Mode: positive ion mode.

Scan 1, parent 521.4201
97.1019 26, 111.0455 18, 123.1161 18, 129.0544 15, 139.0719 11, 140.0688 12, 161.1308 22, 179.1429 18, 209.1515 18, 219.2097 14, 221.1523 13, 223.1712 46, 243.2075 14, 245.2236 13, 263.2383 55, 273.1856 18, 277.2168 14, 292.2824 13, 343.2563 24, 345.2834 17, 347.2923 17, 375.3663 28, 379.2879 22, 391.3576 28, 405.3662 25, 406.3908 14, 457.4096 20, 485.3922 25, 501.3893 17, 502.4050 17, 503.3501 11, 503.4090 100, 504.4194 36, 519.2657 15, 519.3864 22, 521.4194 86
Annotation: Tentative composition C32H57O5+. Estimated probability 0.54. Eluted at 5.4 min.
Annotated peaks: 97.1019 C7H13+; 111.0455 C6H7O2+; 123.1161 C9H15+; 129.0544 C6H9O3+; 161.1308 C12H17+; 179.1429 C12H19O+; 209.1515 C13H21O2+; 219.2097 C16H27+; 221.1523 C14H21O2+; 223.1712 C14H23O2+; 245.2236 C18H29+; 263.2383 C18H31O+; 273.1856 C18H25O2+; 277.2168 C18H29O2+; 347.2923 C23H39O2+ (loss of C9H18O3); 375.3663 C26H47O+ (loss of C6H10O4); 379.2879 C23H39O4+ (loss of C9H18O); 391.3576 C26H47O2+ (loss of C6H10O3); 457.4096 C31H53O2+ (loss of CH2O2 + H2O); 503.4090 C32H55O4+ (loss of H2O); 521.4194 precursor

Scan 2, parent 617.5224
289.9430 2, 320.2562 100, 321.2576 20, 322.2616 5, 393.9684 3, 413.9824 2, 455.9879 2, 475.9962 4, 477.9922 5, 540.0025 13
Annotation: Ion formula C36H70N2NaO4+; adduct and structure open. Estimated probability 0.96. Eluted at 4.6 min.

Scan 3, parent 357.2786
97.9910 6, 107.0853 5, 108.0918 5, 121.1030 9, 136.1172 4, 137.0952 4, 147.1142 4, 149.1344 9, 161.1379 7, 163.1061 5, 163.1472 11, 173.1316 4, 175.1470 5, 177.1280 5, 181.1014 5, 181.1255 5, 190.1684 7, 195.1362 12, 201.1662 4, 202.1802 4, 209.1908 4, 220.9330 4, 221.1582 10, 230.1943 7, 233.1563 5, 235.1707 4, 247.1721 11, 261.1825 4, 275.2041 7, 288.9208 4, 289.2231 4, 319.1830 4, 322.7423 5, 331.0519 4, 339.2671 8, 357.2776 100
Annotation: Ion formula C24H37O2+; adduct and structure open. Estimated probability 0.91. Eluted at 4.1 min.
Annotated peaks: 107.0853 C8H11+; 121.1030 C9H13+; 137.0952 C9H13O+; 149.1344 C11H17+; 163.1472 C12H19+ (loss of C12H18O2); 173.1316 C13H17+ (loss of C11H20O2); 175.1470 C13H19+ (loss of C11H18O2); 177.1280 C12H17O+ (loss of C12H20O); 181.1014 C14H13+ (loss of C10H24O2); 195.1362 C12H19O2+ (loss of C12H18); 201.1662 C15H21+ (loss of C9H16O2); 209.1908 C14H25O+ (loss of C10H12O); 233.1563 C15H21O2+ (loss of C9H16); 235.1707 C15H23O2+ (loss of C9H14); 247.1721 C16H23O2+ (loss of C8H14); 261.1825 C17H25O2+ (loss of C7H12); 339.2671 C24H35O+ (loss of H2O); 357.2776 precursor

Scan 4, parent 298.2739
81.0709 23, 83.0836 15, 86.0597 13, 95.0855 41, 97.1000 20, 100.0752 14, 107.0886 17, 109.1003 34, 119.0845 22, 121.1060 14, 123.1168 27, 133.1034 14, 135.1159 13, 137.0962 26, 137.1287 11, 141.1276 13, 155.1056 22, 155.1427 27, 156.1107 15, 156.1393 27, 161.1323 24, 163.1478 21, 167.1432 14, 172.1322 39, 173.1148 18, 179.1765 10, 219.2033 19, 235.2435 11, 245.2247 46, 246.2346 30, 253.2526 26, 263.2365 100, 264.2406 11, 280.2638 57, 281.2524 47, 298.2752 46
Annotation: Ion formula C18H36NO2+; adduct and structure open. Estimated probability 0.99. Eluted at 4.6 min.
Annotated peaks: 81.0709 C6H9+; 86.0597 C4H8NO+; 95.0855 C7H11+; 97.1000 C7H13+; 100.0752 C5H10NO+ (loss of C13H26O); 109.1003 C8H13+ (loss of C10H23NO2); 119.0845 C9H11+ (loss of C9H25NO2); 123.1168 C9H15+ (loss of C9H21NO2); 135.1159 C10H15+ (loss of C8H21NO2); 137.0962 C9H13O+ (loss of C9H23NO); 141.1276 C9H17O+ (loss of C9H19NO); 155.1056 C9H15O2+ (loss of C9H21N); 155.1427 C10H19O+ (loss of C8H17NO); 156.1393 C9H18NO+ (loss of C9H18O); 161.1323 C12H17+ (loss of C6H19NO2); 163.1478 C12H19+ (loss of C6H17NO2); 167.1432 C11H19O+ (loss of C7H17NO); 172.1322 C9H18NO2+ (loss of C9H18); 235.2435 C17H31+ (loss of CH5NO2); 245.2247 C18H29+ (loss of 2 H2O + NH3); 253.2526 C17H33O+ (loss of CH3NO); 263.2365 C18H31O+ (loss of H2O + NH3); 280.2638 C18H34NO+ (loss of H2O); 298.2752 precursor
Structure candidates for C18H35NO2 [M+H]+, most likely first: 8-(3-octyloxiran-2-yl)octanamide, CCCCCCCCC1OC1CCCCCCCC(N)=O: 0.10; something else: 0.90

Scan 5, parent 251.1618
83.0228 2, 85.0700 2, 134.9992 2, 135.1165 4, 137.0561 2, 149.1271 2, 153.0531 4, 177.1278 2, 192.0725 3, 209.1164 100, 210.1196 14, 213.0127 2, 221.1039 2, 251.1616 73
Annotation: Ion formula C13H24NaO3+; adduct and structure open. This ion alone may not settle the call. Estimated probability 0.93. Eluted at 3.8 min.
Annotated peaks: 209.1164 C10H18NaO3+ (loss of C3H6); 251.1616 precursor

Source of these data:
Species: Homo sapiens
Acquired on: maXis
Preparation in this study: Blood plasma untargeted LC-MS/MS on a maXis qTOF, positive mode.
Run details: clinical group: after antibiotics; treatment: probe drugs (omeprazole, dextromethorphan, caffeine, midazolam); material: blood plasma; method: LC-MS/MS positive mode maXis; time: 480 min after dosing
Data set: INN - Drug Metabolism Blood
